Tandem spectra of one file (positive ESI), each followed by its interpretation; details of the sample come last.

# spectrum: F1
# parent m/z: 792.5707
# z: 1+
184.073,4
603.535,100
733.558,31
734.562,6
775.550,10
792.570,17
Composition C42H83NO10P+; not identified further. Class: Glycerophospholipids. (p = 0.97). Retention time: 6.0 min.

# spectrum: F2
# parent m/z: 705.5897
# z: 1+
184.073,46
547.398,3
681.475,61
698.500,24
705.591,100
Fragments are those of a sphingomyelin. Mass fits SM 34:0;O2, C39H81N2O6P, as [M+H]+. Retention time: 6.1 min.

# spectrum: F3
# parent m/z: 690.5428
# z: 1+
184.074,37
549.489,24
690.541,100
Lipid: PC O-30:1 (C38H76NO7P, [M+H]+). Retention time: 6.2 min.

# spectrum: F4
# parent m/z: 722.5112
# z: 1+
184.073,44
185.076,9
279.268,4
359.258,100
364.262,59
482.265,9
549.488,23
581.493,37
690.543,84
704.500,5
Composition C41H73NO7P+; not identified further. Class: Glycerophospholipids. (p = 0.99). Retention time: 6.2 min.

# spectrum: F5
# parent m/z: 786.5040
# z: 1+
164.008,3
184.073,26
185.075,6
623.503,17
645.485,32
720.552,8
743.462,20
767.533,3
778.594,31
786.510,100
Level 4: C45H73NO8P+. Retention time: 6.2 min.

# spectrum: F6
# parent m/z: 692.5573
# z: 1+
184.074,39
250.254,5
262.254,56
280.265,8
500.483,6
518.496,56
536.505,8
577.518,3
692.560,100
Lipid: PC O-30:0 (C38H78NO7P, [M+H]+). Retention time: 6.3 min.

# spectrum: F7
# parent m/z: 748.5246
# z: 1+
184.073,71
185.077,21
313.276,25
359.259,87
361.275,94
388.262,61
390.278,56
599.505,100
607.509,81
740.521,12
Main product ions: 361.275 C23H37O3+, 359.259 C23H35O3+, 184.073 C5H15NO4P+. Composition C43H75NO7P+; not identified further. Class: Glycerophospholipids. (p = 0.98). Retention time: 6.3 min.

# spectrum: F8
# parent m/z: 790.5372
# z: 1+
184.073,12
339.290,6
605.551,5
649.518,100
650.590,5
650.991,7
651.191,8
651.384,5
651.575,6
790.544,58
Main product ions: 339.290 C21H39O3+, 184.073 C5H15NO4P+. Formula only (level 4): ion C45H77NO8P+; adduct uncertain. Retention time: 6.3 min.

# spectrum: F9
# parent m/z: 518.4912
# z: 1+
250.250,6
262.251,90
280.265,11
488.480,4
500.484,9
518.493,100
Composition C34H64NO2+; not identified further. (p = 1.00). Retention time: 6.3 min.

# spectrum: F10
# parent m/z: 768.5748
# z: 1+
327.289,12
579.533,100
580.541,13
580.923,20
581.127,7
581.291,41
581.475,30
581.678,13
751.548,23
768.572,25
The ion is best explained as C40H83NO10P+. Retention time: 6.3 min.

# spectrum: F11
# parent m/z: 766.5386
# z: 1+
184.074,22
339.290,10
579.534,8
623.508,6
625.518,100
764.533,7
Peaks explained: 339.290 C21H39O3+, 184.074 C5H15NO4P+. Composition C43H77NO8P+; not identified further. Class: Glycerophospholipids. (p = 1.00). Retention time: 6.5 min.

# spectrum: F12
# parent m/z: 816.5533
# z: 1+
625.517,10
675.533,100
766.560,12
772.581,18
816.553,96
Fragments are those of a phosphatidylethanolamine. Mass fits PE 42:8, C47H78NO8P, as [M+H]+. Retention time: 6.5 min.

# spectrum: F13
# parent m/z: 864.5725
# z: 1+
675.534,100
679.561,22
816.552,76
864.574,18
Level 4: C48H83NO10P+. Retention time: 6.5 min.

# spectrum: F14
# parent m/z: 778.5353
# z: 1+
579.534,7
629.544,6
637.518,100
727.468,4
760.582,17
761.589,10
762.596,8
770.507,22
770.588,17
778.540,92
Fragments are those of a phosphatidylethanolamine. Mass fits PE 39:6, C44H76NO8P, as [M+H]+. Retention time: 6.6 min.

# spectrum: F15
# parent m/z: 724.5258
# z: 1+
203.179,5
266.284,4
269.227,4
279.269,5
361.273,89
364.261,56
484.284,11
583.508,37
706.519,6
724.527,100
Main product ions: 706.519 C41H73NO6P+, 583.508 C39H67O3+, 484.284 C25H43NO6P+, 361.273 C23H37O3+, 279.269 C19H35O+, 203.179 C15H23+. Composition C41H75NO7P+; not identified further. Class: Glycerophospholipids. (p = 1.00). Retention time: 6.6 min.

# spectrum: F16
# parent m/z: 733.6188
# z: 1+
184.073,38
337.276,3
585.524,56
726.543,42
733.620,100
sphingomyelin; SM 36:0;O2; C41H85N2O6P; [M+H]+. Retention time: 6.7 min.

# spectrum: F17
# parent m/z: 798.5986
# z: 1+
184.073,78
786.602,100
Composition C45H85NO8P+; not identified further. Class: Glycerophospholipids. (p = 0.97). Retention time: 6.7 min.

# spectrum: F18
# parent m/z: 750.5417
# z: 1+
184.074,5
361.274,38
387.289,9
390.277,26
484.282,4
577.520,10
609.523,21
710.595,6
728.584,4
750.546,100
Composition C43H77NO7P+; not identified further. Class: Glycerophospholipids. (p = 0.99). Retention time: 6.7 min.

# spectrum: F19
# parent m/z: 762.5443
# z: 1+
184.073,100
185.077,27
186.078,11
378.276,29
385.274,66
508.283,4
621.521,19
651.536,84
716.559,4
Composition C44H77NO7P+; not identified further. Class: Glycerophospholipids. (p = 0.96). Retention time: 6.8 min.

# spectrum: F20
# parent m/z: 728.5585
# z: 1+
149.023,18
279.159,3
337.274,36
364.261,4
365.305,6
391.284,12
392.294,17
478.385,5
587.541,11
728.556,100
Main product ions: 337.274 C21H37O3+, 149.023 C8H5O3+. Ion C41H79NO7P+, likely [M+H]+ of C41H78NO7P; structure open. Class: Glycerophospholipids. (p = 0.94). Retention time: 7.3 min.

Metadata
Method: QTOF positive mode
Run type: pooled QC
Project: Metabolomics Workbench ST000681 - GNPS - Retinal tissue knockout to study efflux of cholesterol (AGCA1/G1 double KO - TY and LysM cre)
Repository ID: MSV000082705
